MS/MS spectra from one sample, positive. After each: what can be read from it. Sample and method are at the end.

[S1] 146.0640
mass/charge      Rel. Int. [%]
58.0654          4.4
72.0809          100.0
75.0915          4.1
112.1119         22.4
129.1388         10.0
Likely formula C6H11NOS ([M+H]+, ion C6H12NOS+). Confidence 0.91. Retention 10.1 min. Energy setting: 30.
Ranked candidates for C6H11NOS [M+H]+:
- 2-propan-2-yl-1,3-thiazolidin-4-one, CC(C)C1NC(=O)CS1: 12%
- 6,6-dimethylthiomorpholin-3-one, CC1(C)CNC(=O)CS1: 5%
- 2-propyl-1,3-thiazolidin-4-one, CCCC1NC(=O)CS1: 4%
- none of these: 79%
Fragment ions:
- 58.0654: C3H8N+ (loss of C3H4OS)
- 72.0809: C4H10N+ (loss of C2H2OS)

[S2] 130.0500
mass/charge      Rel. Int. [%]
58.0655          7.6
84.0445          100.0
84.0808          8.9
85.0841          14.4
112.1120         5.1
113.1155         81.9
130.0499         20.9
The ion is C5H8NO3+. Likely class: Carboxylic acids and derivatives. Confidence 1.00. Retention 10.1 min. Energy setting: 30.
Ranked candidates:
- glutamic acid, NC(CCC(=O)O)C(=O)O as [M+H-H2O]+: 30%
- Pyroglutamic acid, O=C1CCC(C(=O)O)N1 as [M+H]+: 12%
- 4-hydroxy-2,3-dihydro-1H-pyrrole-2-carboxylic acid, O=C(O)C1CC(O)=CN1 as [M+H]+: 9%
- 1-formylazetidine-2-carboxylic acid, O=CN1CCC1C(=O)O as [M+H]+: 3%
- none of these: 46%
Fragment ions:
- 58.0655: C3H8N+ (loss of C2O3)
- 84.0445: C4H6NO+ (loss of CH2O2)
- 130.0499: C5H8NO3+ (precursor)

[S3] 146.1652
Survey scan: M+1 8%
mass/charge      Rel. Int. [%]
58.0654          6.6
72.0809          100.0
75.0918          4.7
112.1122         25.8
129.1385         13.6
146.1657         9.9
[M+H]+, C7H19N3, NCCCCNCCCN, spermidine [level 2]. (Organic nitrogen compounds / Organonitrogen compounds). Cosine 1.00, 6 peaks. Retention 10.1 min. Energy setting: 30.
Fragment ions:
- 58.0654: C3H8N+ (loss of C4H12N2)
- 72.0809: C4H10N+ (*CCCCN)
- 75.0918: C3H11N2+ (loss of C4H9N)
- 129.1385: C7H17N2+ (loss of NH3)
- 146.1657: C7H20N3+ (precursor)

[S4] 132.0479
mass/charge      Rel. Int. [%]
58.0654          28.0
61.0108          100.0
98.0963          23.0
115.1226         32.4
The ion is C5H10NOS+. Confidence 1.00. Retention 10.1 min. Energy setting: 30.
Fragment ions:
- 58.0654: C3H8N+ (loss of C2H2OS)
- 61.0108: C2H5S+ (loss of C3H5NO)

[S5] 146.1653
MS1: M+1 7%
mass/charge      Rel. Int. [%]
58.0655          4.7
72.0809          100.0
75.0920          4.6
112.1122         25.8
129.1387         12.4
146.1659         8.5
Neutral formula C7H19N3 ([M+H]+); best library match spermidine, SMILES C(CN)CNCCCCN. Compound class: Organonitrogen compounds. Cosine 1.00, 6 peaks. Retention 10.2 min. Energy setting: 30.
Fragment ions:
- 58.0655: C3H8N+ (loss of C4H12N2)
- 72.0809: C4H10N+ (*CCCCN)
- 75.0920: C3H11N2+ (loss of C4H9N)
- 129.1387: C7H17N2+ (loss of NH3)
- 146.1659: C7H20N3+ (precursor)

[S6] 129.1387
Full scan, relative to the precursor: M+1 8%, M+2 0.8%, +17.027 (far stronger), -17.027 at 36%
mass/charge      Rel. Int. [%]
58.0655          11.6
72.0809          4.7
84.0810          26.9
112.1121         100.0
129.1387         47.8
The ion is C7H17N2+. Likely class: Organonitrogen compounds. Possibly formed in the source. Confidence 1.00. Retention 10.1 min. Energy setting: 30.
Fragment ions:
- 58.0655: C3H8N+ (loss of C4H9N)
- 72.0809: C4H10N+ (loss of C3H7N)
- 84.0810: C5H10N+ (loss of C2H7N)
- 112.1121: C7H14N+ (loss of NH3)
- 129.1387: C7H17N2+ (precursor)

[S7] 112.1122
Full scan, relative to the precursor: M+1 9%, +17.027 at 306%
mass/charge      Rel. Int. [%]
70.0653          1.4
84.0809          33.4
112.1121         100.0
The ion is C7H14N+. Possibly formed in the source. Confidence 0.99. Retention 10.1 min. Energy setting: 30.
Fragment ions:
- 70.0653: C4H8N+ (loss of C3H6)
- 84.0809: C5H10N+ (loss of C2H4)
- 112.1121: C7H14N+ (precursor)

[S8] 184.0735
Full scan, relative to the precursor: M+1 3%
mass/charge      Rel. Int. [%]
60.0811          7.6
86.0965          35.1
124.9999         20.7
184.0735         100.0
The ion is C5H15NO4P+. Confidence 1.00. Retention 10.1 min. Energy setting: 30.
Fragment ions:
- 60.0811: C3H10N+
- 86.0965: C5H12N+ (loss of H3PO4)
- 124.9999: C2H6O4P+ (loss of C3H9N)
- 184.0735: C5H15NO4P+ (precursor)

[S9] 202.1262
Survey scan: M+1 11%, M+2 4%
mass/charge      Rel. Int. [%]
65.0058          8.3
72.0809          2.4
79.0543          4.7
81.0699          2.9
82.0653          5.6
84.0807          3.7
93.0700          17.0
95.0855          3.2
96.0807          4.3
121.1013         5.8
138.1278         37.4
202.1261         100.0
Formula C10H19NOS, ion [M+H]+. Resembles 9-methanesulfinylnonanenitrile (CS(=O)CCCCCCCCC#N) but not peak for peak; possibly an isomer. Class: Organosulfur compounds > Sulfoxides. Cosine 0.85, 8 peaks. Retention 10.1 min. Energy setting: 30.
Fragment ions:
- 79.0543: C6H7+
- 81.0699: C6H9+
- 82.0653: C5H8N+
- 93.0700: C7H9+
- 95.0855: C7H11+
- 96.0807: C6H10N+
- 121.1013: C9H13+ (loss of CH7NOS)
- 138.1278: C9H16N+ (loss of CH4OS)
- 202.1261: C10H20NOS+ (precursor)

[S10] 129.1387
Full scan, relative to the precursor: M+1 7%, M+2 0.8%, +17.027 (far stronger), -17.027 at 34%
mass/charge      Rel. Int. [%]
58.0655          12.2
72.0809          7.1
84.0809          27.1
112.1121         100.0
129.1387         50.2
The ion is C7H17N2+. Likely class: Organonitrogen compounds. Possibly formed in the source. Confidence 1.00. Retention 10.1 min. Energy setting: 30.
Fragment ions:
- 58.0655: C3H8N+ (loss of C4H9N)
- 72.0809: C4H10N+ (loss of C3H7N)
- 84.0809: C5H10N+ (loss of C2H7N)
- 112.1121: C7H14N+ (loss of NH3)
- 129.1387: C7H17N2+ (precursor)

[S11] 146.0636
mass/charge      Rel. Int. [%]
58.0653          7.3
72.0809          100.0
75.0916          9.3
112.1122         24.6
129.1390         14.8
Likely formula C6H11NOS ([M+H]+, ion C6H12NOS+). Confidence 0.91. Retention 10.2 min. Energy setting: 30.
Ranked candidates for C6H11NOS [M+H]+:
- 2-propan-2-yl-1,3-thiazolidin-4-one, CC(C)C1NC(=O)CS1: 12%
- 6,6-dimethylthiomorpholin-3-one, CC1(C)CNC(=O)CS1: 5%
- 2-propyl-1,3-thiazolidin-4-one, CCCC1NC(=O)CS1: 4%
- none of these: 79%
Fragment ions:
- 58.0653: C3H8N+ (loss of C3H4OS)
- 72.0809: C4H10N+ (loss of C2H2OS)

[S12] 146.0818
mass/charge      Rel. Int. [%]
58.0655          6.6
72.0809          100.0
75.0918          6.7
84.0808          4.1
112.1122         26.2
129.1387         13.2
Likely formula C6H11NO3 ([M+H]+, ion C6H12NO3+). Likely class: Carboxylic acids and derivatives. Confidence 0.97. Retention 10.1 min. Energy setting: 30.
Fragment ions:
- 58.0655: C3H8N+ (loss of C3H4O3)
- 72.0809: C4H10N+ (loss of C2H2O3)
- 84.0808: C5H10N+ (loss of CH2O3)

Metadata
Organism or sample type: Arabidopsis thaliana
Acquired on: Thermo Q Exactive HF hybrid Orbitrap
This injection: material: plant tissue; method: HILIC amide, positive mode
Data set: Arabidopsis Nit1 knockout metabolomics
